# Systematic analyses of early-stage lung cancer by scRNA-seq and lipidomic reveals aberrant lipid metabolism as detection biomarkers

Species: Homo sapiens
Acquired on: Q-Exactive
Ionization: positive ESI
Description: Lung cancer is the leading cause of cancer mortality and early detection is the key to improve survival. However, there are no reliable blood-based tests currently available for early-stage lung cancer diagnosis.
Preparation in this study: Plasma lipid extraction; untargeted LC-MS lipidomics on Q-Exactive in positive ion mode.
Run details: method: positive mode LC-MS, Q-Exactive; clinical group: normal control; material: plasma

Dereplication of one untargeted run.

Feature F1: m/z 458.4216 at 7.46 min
strong (>20%):
458.422 [C27H56NO4+ precursor],325.310 [C21H41O2+],174.149 [C9H20NO2+],71.086 [C5H11+]
medium (5-20%):
156.139 [C9H18NO+],129.056 [C6H9O3+],116.107 [C6H14NO+],98.097 [C6H12N+],95.086 [C7H11+],91.929,85.102 [C6H13+],81.071 [C6H9+],57.071 [C4H9+]
weak (<5%):
421.318,326.315,175.153,169.046,159.909,147.066 [C6H11O4+],124.890,123.117,111.045 [C6H7O2+],109.102 [C8H13+],101.061 [C5H9O2+],97.102 [C7H13+],88.112 [C5H14N+],83.086 [C6H11+],72.090,69.071,67.055 [C5H7+],59.061,59.050,55.055,50.936
Result: Ion formula C27H56NO4+; adduct and structure open. Confidence 0.98.

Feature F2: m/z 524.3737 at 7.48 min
strong (>20%):
524.370 [C26H55NO7P+ precursor],184.074 [C5H15NO4P+],104.108 [C5H14NO+],86.097 [C5H12N+]
medium (5-20%):
125.001 [C2H6O4P+],91.930,89.060,85.102 [C6H13+],73.029 [C3H5O2+],71.086 [C5H11+],59.061,57.071 [C4H9+]
weak (<5%):
506.361 [C26H53NO6P+ (loss of H2O)],501.264,444.018,222.259,206.173,132.905,69.071,60.082 [C3H10N+]
Result: LPC 18:0, C26H54NO7P, [M+H]+; lysophosphatidylcholine by its class-specific fragments. Branching and the place of the chain on the backbone are not determined.

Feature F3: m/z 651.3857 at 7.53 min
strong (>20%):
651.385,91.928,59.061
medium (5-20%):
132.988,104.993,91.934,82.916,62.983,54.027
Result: Unassigned.

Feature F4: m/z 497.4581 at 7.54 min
strong (>20%):
184.074,147.065 [C6H11O4+],129.055 [C6H9O3+],111.045 [C6H7O2+],104.108,101.060 [C5H9O2+],85.102 [C6H13+],71.086 [C5H11+],57.071 [C4H9+]
medium (5-20%):
480.360,311.260 [C19H35O3+],297.244 [C18H33O3+],99.117 [C7H15+],91.932,87.045 [C4H7O2+],83.050 [C5H7O+],59.061
weak (<5%):
456.319,315.254,240.825,125.000,113.133 [C8H17+],97.102 [C7H13+],89.060,88.113,86.105,86.097,83.086,73.029 [C3H5O2+],59.050,55.055
Result: Ion formula C31H61O4+; adduct and structure open. Confidence 0.99.

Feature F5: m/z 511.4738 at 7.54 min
strong (>20%):
311.258 [C19H35O3+],147.066 [C6H11O4+],129.055 [C6H9O3+],111.045 [C6H7O2+],101.060 [C5H9O2+],85.102 [C6H13+],71.086 [C5H11+],57.071 [C4H9+]
medium (5-20%):
469.331,329.270 [C19H37O4+],99.118 [C7H15+],89.060,88.113,59.061
weak (<5%):
511.471 [C32H63O4+ precursor],133.086,127.148,124.121,113.133 [C8H17+],111.117,97.102,91.934,91.928,83.050,73.029 [C3H5O2+],69.071,55.055
Result: Ion formula C32H63O4+; adduct and structure open. Confidence 0.99.

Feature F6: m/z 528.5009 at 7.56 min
strong (>20%):
311.259,147.065 [C6H11O4+],129.055 [C6H9O3+],111.045 [C6H7O2+],101.060 [C5H9O2+],85.102 [C6H13+],71.086 [C5H11+],59.061,57.071 [C4H9+]
medium (5-20%):
511.473 [C32H63O4+ (loss of NH3)],329.270 [C19H37O4+],102.128,99.118 [C7H15+],91.934,91.929,88.113,83.050 [C5H7O+],55.055 [C4H7+]
weak (<5%):
512.476,336.398,312.262,51.919
Result: Ion C32H66NO4+, likely [M+NH4]+ of C32H62O4; structure open. Confidence 0.99.
Ranked candidates for C32H62O4 [M+NH4]+: bis(11-methyldodecyl) hexanedioate, CC(C)CCCCCCCCCCOC(=O)CCCCC(=O)OCCCCCCCCCCC(C)C, p=23% | ditridecyl hexanedioate, CCCCCCCCCCCCCOC(=O)CCCCC(=O)OCCCCCCCCCCCCC, p=6% | bis(3-butylnonyl) hexanedioate, CCCCCCC(CCCC)CCOC(=O)CCCCC(=O)OCCC(CCCC)CCCCCC, p=5% | not listed, p=66%

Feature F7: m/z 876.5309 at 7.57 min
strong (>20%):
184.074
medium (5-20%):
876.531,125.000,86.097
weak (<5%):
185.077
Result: Unknown.

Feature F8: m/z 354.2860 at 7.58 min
strong (>20%):
103.076 [C5H11O2+],59.050 [C3H7O+]
medium (5-20%):
175.133 [C9H19O3+],87.045 [C4H7O2+]
weak (<5%):
354.286 [C17H40NO6+ precursor],163.133,119.071,104.079,101.097,89.060
Result: Ion C17H40NO6+, likely [M+NH4]+ of C17H36O6; structure open. Confidence 0.95.
Ranked candidates for C17H36O6 [M+NH4]+: CCCCOCCOCCOCOCCOCCOCCCC, p=42% | not listed, p=58%

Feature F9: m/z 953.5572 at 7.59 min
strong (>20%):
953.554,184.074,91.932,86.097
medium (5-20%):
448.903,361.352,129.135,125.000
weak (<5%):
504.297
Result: Not annotated.

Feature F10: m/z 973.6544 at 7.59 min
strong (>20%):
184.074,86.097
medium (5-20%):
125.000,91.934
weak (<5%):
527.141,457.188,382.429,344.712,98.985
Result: No annotation.

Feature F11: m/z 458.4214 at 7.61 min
strong (>20%):
458.421 [C27H56NO4+ precursor],325.311 [C21H41O2+],174.149 [C9H20NO2+],71.086 [C5H11+],57.071 [C4H9+]
medium (5-20%):
347.177,326.313,291.115,235.052,156.138 [C9H18NO+],116.107 [C6H14NO+],111.045 [C6H7O2+],98.097 [C6H12N+],91.933,85.102 [C6H13+],59.061
weak (<5%):
403.244,147.065 [C6H11O4+],145.182,129.055 [C6H9O3+],114.092 [C6H12NO+],109.102 [C8H13+],102.128 [C6H16N+],101.060 [C5H9O2+],97.102 [C7H13+],95.086 [C7H11+],88.113 [C5H14N+],55.055 [C4H7+]
Result: Ion formula C27H56NO4+; adduct and structure open. Confidence 0.97.
Ranked candidates for C27H55NO4 [M+H]+: CCCCCCCCCCCCCCCCCC(=O)OC(C)CN(CC(C)O)CC(C)O (in silico), p=12% | not listed, p=88%

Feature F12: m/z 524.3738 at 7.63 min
strong (>20%):
524.369 [C26H55NO7P+ precursor],184.074 [C5H15NO4P+],104.108 [C5H14NO+],86.097 [C5H12N+]
medium (5-20%):
125.001 [C2H6O4P+],91.933,89.060,85.102 [C6H13+],71.086 [C5H11+],60.082 [C3H10N+],59.061
weak (<5%):
374.411,83.086,73.029,57.071 [C4H9+]
Result: LPC 18:0, C26H54NO7P, [M+H]+; lysophosphatidylcholine by its class-specific fragments.

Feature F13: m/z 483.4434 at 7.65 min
strong (>20%):
147.065 [C6H11O4+],129.055 [C6H9O3+],111.045 [C6H7O2+],101.060 [C5H9O2+],91.929,85.102 [C6H13+],71.086 [C5H11+],59.061,57.071 [C4H9+]
medium (5-20%):
297.244 [C18H33O3+],280.308,257.716,222.915,202.991,99.117 [C7H15+],91.934,73.029 [C3H5O2+]
Result: Ion C30H59O4+, likely [M+H]+ of C30H58O4; structure open. Confidence 0.97.
Ranked candidates for C30H58O4 [M+H]+: bis(10-methylundecyl) hexanedioate, CC(C)CCCCCCCCCOC(=O)CCCCC(=O)OCCCCCCCCCC(C)C, p=24% | didodecyl hexanedioate, CCCCCCCCCCCCOC(=O)CCCCC(=O)OCCCCCCCCCCCC, p=9% | bis(2-ethyldecyl) hexanedioate, CCCCCCCCC(CC)COC(=O)CCCCC(=O)OCC(CC)CCCCCCCC, p=5% | bis(2-butyloctyl) hexanedioate, CCCCCCC(CCCC)COC(=O)CCCCC(=O)OCC(CCCC)CCCCCC, p=4% | not listed, p=58%

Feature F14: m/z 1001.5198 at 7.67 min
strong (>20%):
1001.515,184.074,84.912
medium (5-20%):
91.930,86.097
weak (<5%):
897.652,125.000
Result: Unknown.

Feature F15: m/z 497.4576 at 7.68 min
strong (>20%):
184.074,147.065 [C6H11O4+],129.055 [C6H9O3+],111.045 [C6H7O2+],101.060 [C5H9O2+],85.102 [C6H13+],71.086 [C5H11+],57.071 [C4H9+]
medium (5-20%):
311.259 [C19H35O3+],297.243 [C18H33O3+],104.108,99.117 [C7H15+],91.930,59.061
weak (<5%):
456.316,191.913,181.086,177.112,173.031,113.133 [C8H17+],111.118,97.102,89.061,88.113,87.045,86.097,83.050 [C5H7O+],73.029 [C3H5O2+],72.090,69.071,59.050,55.055 [C4H7+]
Result: Ion formula C31H61O4+; adduct and structure open. Likely class: Fatty Acyls. Confidence 0.99.

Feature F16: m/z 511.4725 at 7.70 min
strong (>20%):
147.065 [C6H11O4+],129.055 [C6H9O3+],111.045 [C6H7O2+],101.060 [C5H9O2+],85.102 [C6H13+],71.086 [C5H11+],57.071 [C4H9+]
medium (5-20%):
469.329,311.258 [C19H35O3+],99.117 [C7H15+],91.933,83.050 [C5H7O+],59.061
weak (<5%):
511.470 [C32H63O4+ precursor],470.335,395.295,349.225,329.269,312.264,301.836,183.211,113.133 [C8H17+],97.102,91.928,89.060,86.105,83.086,73.029 [C3H5O2+],69.071,55.055 [C4H7+]
Result: Ion formula C32H63O4+; adduct and structure open. Likely class: Fatty Acyls. Confidence 0.99.

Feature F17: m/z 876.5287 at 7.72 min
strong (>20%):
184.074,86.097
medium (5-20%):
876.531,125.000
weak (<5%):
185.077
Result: No annotation.

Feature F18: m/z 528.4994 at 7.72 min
strong (>20%):
511.471 [C32H63O4+ (loss of NH3)],311.258,147.065 [C6H11O4+],129.055 [C6H9O3+],111.045 [C6H7O2+],101.060 [C5H9O2+],85.102 [C6H13+],71.086 [C5H11+],57.071 [C4H9+]
medium (5-20%):
329.269 [C19H37O4+],312.262,113.133 [C8H17+],102.128,99.117 [C7H15+],88.113,59.061,55.055 [C4H7+]
weak (<5%):
403.965,157.083,97.102,91.933,91.928,83.050,64.978
Result: Ion formula C32H66NO4+; adduct and structure open. Likely class: Fatty Acyls. Confidence 1.00.
